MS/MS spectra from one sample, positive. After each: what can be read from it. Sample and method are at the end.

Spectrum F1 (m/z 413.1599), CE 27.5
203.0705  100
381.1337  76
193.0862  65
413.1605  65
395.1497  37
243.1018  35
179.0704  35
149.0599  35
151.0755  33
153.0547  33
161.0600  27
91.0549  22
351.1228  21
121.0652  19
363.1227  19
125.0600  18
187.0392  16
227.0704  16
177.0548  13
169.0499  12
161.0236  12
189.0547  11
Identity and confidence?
Ion C23H25O7+, likely [M+H]+ of C23H24O7; structure open. Estimated probability 0.72.
Fragment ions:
m/z 91.0549 C7H7+
m/z 121.0652 C8H9O+
m/z 125.0600 C7H9O2+
m/z 149.0599 C9H9O2+
m/z 151.0755 C9H11O2+
m/z 153.0547 C8H9O3+
m/z 161.0236 C9H5O3+
m/z 161.0600 C10H9O2+
m/z 169.0499 C8H9O4+
m/z 177.0548 C10H9O3+
m/z 179.0704 C10H11O3+
m/z 187.0392 C11H7O3+
m/z 189.0547 C11H9O3+
m/z 193.0862 C11H13O3+
m/z 203.0705 C12H11O3+
m/z 227.0704 C14H11O3+
m/z 243.1018 C15H15O3+
m/z 351.1228 C21H19O5+
m/z 363.1227 C22H19O5+
m/z 381.1337 C22H21O6+
m/z 395.1497 C23H23O6+
m/z 413.1605 C23H25O7+ (precursor)

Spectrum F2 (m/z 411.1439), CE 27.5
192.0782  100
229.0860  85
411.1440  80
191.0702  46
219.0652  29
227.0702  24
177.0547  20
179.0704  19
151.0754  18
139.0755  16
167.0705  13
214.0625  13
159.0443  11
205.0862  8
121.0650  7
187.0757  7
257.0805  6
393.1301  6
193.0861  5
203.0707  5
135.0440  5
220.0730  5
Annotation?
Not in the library, but it fragments like Deguelin(-) (COc1cc2c(cc1OC)C1C(=O)c3ccc4c(c3OC1CO2)C=CC(C)(C)O4) offset by +15.9949 = +O. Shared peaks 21, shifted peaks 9. Ion C23H23O7+, neutral C23H22O7. Probably an extra oxygen (hydroxylated or oxidized form); the site is not known. The link is tentative.
Fragment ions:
m/z 121.0650 C8H9O+
m/z 135.0440 C8H7O2+
m/z 139.0755 C8H11O2+
m/z 151.0754 C9H11O2+
m/z 167.0705 C9H11O3+
m/z 177.0547 C10H9O3+
m/z 179.0704 C10H11O3+
m/z 187.0757 C12H11O2+
m/z 191.0702 C11H11O3+
m/z 192.0782 C11H12O3+•
m/z 193.0861 C11H13O3+
m/z 203.0707 C12H11O3+
m/z 205.0862 C12H13O3+
m/z 214.0625 C13H10O3+•
m/z 219.0652 C12H11O4+
m/z 229.0860 C14H13O3+
m/z 257.0805 C15H13O4+
m/z 411.1440 C23H23O7+ (precursor)

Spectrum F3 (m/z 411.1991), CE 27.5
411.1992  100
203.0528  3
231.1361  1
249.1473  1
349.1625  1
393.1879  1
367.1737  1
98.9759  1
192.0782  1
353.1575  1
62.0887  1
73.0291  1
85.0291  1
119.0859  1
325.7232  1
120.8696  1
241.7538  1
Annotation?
Ion C19H32NaO8+, likely [M+Na]+ of C19H32O8; structure open. Estimated probability 0.99.
Structure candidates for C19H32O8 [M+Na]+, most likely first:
0.05 CC(=O)CCC1=C(C)C(OC2OC(CO)C(O)C(O)C2O)C(O)CC1(C)C
0.04 Icariside B8, CC(=O)CCC1=C(C)C(O)C(OC2OC(CO)C(O)C(O)C2O)CC1(C)C
0.04 5a,6a-Epoxy-7E-megastigmene-3a,9e-diol 3-glucoside, CC(O)C=CC12OC1(C)CC(OC1OC(CO)C(O)C(O)C1O)CC2(C)C
0.87 other
Fragment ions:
m/z 73.0291 C3H5O2+
m/z 85.0291 C4H5O2+
m/z 119.0859 C9H11+
m/z 192.0782 C11H12O3+•
m/z 203.0528 C6H12NaO6+
m/z 231.1361 C13H20NaO2+
m/z 249.1473 C13H22NaO3+
m/z 349.1625 C17H26NaO6+
m/z 353.1575 C16H26NaO7+
m/z 367.1737 C17H28NaO7+
m/z 393.1879 C19H30NaO7+
m/z 411.1992 C19H32NaO8+ (precursor)

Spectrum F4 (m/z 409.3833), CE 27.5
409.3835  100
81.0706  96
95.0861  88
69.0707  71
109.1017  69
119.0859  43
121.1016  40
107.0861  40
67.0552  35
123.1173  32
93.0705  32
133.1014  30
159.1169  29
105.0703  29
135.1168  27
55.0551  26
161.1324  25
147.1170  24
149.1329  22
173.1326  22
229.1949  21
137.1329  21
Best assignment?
Composition C30H49+; not identified further. Estimated probability 1.00.
Fragment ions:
m/z 55.0551 C4H7+
m/z 67.0552 C5H7+
m/z 69.0707 C5H9+
m/z 81.0706 C6H9+
m/z 93.0705 C7H9+
m/z 95.0861 C7H11+
m/z 105.0703 C8H9+
m/z 107.0861 C8H11+
m/z 109.1017 C8H13+
m/z 119.0859 C9H11+
m/z 121.1016 C9H13+
m/z 123.1173 C9H15+
m/z 133.1014 C10H13+
m/z 135.1168 C10H15+
m/z 137.1329 C10H17+
m/z 147.1170 C11H15+
m/z 149.1329 C11H17+
m/z 159.1169 C12H15+
m/z 161.1324 C12H17+
m/z 173.1326 C13H17+
m/z 229.1949 C17H25+
m/z 409.3835 C30H49+ (precursor)

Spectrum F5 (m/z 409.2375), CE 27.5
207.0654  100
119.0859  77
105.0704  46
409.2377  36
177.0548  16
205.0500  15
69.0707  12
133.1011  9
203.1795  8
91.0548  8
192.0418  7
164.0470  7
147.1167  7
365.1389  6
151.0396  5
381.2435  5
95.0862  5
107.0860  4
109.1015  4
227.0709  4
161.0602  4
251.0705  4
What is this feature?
Best ion formula, uncertain: C26H33O4+. Estimated probability 0.78.
Fragment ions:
m/z 69.0707 C5H9+
m/z 91.0548 C7H7+
m/z 95.0862 C7H11+
m/z 105.0704 C8H9+
m/z 107.0860 C8H11+
m/z 109.1015 C8H13+
m/z 119.0859 C9H11+
m/z 133.1011 C10H13+
m/z 147.1167 C11H15+
m/z 151.0396 C8H7O3+
m/z 177.0548 C10H9O3+
m/z 203.1795 C15H23+
m/z 205.0500 C11H9O4+
m/z 207.0654 C11H11O4+
m/z 227.0709 C14H11O3+
m/z 381.2435 C25H33O3+
m/z 409.2377 C26H33O4+ (precursor)

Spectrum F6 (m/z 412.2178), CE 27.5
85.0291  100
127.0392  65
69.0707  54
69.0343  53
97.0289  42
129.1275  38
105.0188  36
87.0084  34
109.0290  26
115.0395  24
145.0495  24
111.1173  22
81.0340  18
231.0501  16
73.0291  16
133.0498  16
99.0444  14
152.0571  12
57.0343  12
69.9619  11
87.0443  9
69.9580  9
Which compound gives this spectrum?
Ion C17H34NO10+, likely [M+NH4]+ of C17H30O10; structure open. Likely class: Fatty Acyls. Estimated probability 0.98.
Fragment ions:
m/z 57.0343 C3H5O+
m/z 69.0343 C4H5O+
m/z 69.0707 C5H9+
m/z 73.0291 C3H5O2+
m/z 81.0340 C5H5O+
m/z 85.0291 C4H5O2+
m/z 87.0084 C3H3O3+
m/z 87.0443 C4H7O2+
m/z 97.0289 C5H5O2+
m/z 99.0444 C5H7O2+
m/z 105.0188 C3H5O4+
m/z 109.0290 C6H5O2+
m/z 111.1173 C8H15+
m/z 115.0395 C5H7O3+
m/z 127.0392 C6H7O3+
m/z 129.1275 C8H17O+
m/z 133.0498 C5H9O4+
m/z 145.0495 C6H9O4+

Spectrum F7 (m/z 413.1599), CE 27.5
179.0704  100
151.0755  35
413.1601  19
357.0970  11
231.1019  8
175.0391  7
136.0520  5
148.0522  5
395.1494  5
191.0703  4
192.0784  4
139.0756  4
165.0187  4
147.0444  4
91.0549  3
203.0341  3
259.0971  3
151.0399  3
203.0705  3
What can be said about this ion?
Ion C23H25O7+, likely [M+H]+ of C23H24O7; structure open. Estimated probability 0.92.
Structure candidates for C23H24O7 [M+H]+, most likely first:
0.09 COc1cc2c(cc1OC)C1C(=O)c3c(O)cc4c(c3OC1CO2)CC(C(C)C)O4 (in silico)
0.03 COc1cc2c(cc1OC)C1C(=O)c3c(O)cc(O)c(CC=C(C)C)c3OC1CO2 (in silico)
0.88 other
Fragment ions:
m/z 139.0756 C8H11O2+
m/z 151.0755 C9H11O2+
m/z 175.0391 C10H7O3+
m/z 179.0704 C10H11O3+
m/z 191.0703 C11H11O3+
m/z 231.1019 C14H15O3+
m/z 357.0970 C19H17O7+
m/z 395.1494 C23H23O6+
m/z 413.1601 C23H25O7+ (precursor)

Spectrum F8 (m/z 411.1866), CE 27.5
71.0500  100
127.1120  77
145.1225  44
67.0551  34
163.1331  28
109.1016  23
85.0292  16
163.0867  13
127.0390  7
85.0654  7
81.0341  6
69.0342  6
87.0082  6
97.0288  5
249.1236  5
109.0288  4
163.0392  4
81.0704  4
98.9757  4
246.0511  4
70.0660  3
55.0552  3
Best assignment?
Ion C17H31O11+, likely [M+H]+ of C17H30O11; structure open. Estimated probability 0.98.
Fragment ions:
m/z 67.0551 C5H7+
m/z 69.0342 C4H5O+
m/z 71.0500 C4H7O+
m/z 81.0341 C5H5O+
m/z 85.0292 C4H5O2+
m/z 85.0654 C5H9O+
m/z 87.0082 C3H3O3+
m/z 97.0288 C5H5O2+
m/z 109.0288 C6H5O2+
m/z 109.1016 C8H13+
m/z 127.0390 C6H7O3+
m/z 127.1120 C8H15O+
m/z 145.1225 C8H17O2+
m/z 163.1331 C8H19O3+

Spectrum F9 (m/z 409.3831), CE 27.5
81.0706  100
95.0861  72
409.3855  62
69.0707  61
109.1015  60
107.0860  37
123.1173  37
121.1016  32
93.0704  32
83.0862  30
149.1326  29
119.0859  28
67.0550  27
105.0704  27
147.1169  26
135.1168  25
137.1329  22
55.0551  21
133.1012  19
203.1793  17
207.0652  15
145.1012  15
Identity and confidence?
Composition C30H49+; not identified further. Estimated probability 1.00.
Fragment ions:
m/z 55.0551 C4H7+
m/z 67.0550 C5H7+
m/z 69.0707 C5H9+
m/z 81.0706 C6H9+
m/z 83.0862 C6H11+
m/z 93.0704 C7H9+
m/z 95.0861 C7H11+
m/z 105.0704 C8H9+
m/z 107.0860 C8H11+
m/z 109.1015 C8H13+
m/z 119.0859 C9H11+
m/z 121.1016 C9H13+
m/z 123.1173 C9H15+
m/z 133.1012 C10H13+
m/z 135.1168 C10H15+
m/z 137.1329 C10H17+
m/z 145.1012 C11H13+
m/z 147.1169 C11H15+
m/z 149.1326 C11H17+
m/z 203.1793 C15H23+
m/z 409.3855 C30H49+ (precursor)

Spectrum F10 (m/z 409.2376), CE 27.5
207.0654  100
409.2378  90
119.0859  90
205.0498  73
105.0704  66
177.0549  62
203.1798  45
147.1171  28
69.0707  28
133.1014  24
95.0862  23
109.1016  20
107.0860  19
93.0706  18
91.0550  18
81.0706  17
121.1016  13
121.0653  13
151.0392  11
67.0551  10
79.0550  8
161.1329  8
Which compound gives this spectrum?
Best ion formula, uncertain: C26H33O4+. Estimated probability 0.78.
Fragment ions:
m/z 67.0551 C5H7+
m/z 69.0707 C5H9+
m/z 79.0550 C6H7+
m/z 81.0706 C6H9+
m/z 91.0550 C7H7+
m/z 93.0706 C7H9+
m/z 95.0862 C7H11+
m/z 105.0704 C8H9+
m/z 107.0860 C8H11+
m/z 109.1016 C8H13+
m/z 119.0859 C9H11+
m/z 121.0653 C8H9O+
m/z 121.1016 C9H13+
m/z 133.1014 C10H13+
m/z 147.1171 C11H15+
m/z 151.0392 C8H7O3+
m/z 161.1329 C12H17+
m/z 177.0549 C10H9O3+
m/z 203.1798 C15H23+
m/z 205.0498 C11H9O4+
m/z 207.0654 C11H11O4+
m/z 409.2378 C26H33O4+ (precursor)

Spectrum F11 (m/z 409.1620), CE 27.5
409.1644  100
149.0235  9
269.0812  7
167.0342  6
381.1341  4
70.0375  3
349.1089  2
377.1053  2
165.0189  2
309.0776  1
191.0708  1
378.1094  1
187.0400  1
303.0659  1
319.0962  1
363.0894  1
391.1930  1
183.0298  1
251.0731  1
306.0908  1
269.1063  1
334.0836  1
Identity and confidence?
Unknown.

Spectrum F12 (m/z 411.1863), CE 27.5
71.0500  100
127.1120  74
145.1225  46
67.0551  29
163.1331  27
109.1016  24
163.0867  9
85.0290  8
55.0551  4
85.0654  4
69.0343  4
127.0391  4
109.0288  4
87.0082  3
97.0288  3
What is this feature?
Ion C17H31O11+, likely [M+H]+ of C17H30O11; structure open. Estimated probability 0.99.
Fragment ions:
m/z 55.0551 C4H7+
m/z 67.0551 C5H7+
m/z 69.0343 C4H5O+
m/z 71.0500 C4H7O+
m/z 85.0290 C4H5O2+
m/z 85.0654 C5H9O+
m/z 109.1016 C8H13+
m/z 127.1120 C8H15O+
m/z 145.1225 C8H17O2+
m/z 163.1331 C8H19O3+

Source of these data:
Organism listed for the study: Amorpha fruticosa
MS platform: Q Exactive
Data set: Reference metabolome of Amorpha fruticosa, several tissues, redundant spectra removed
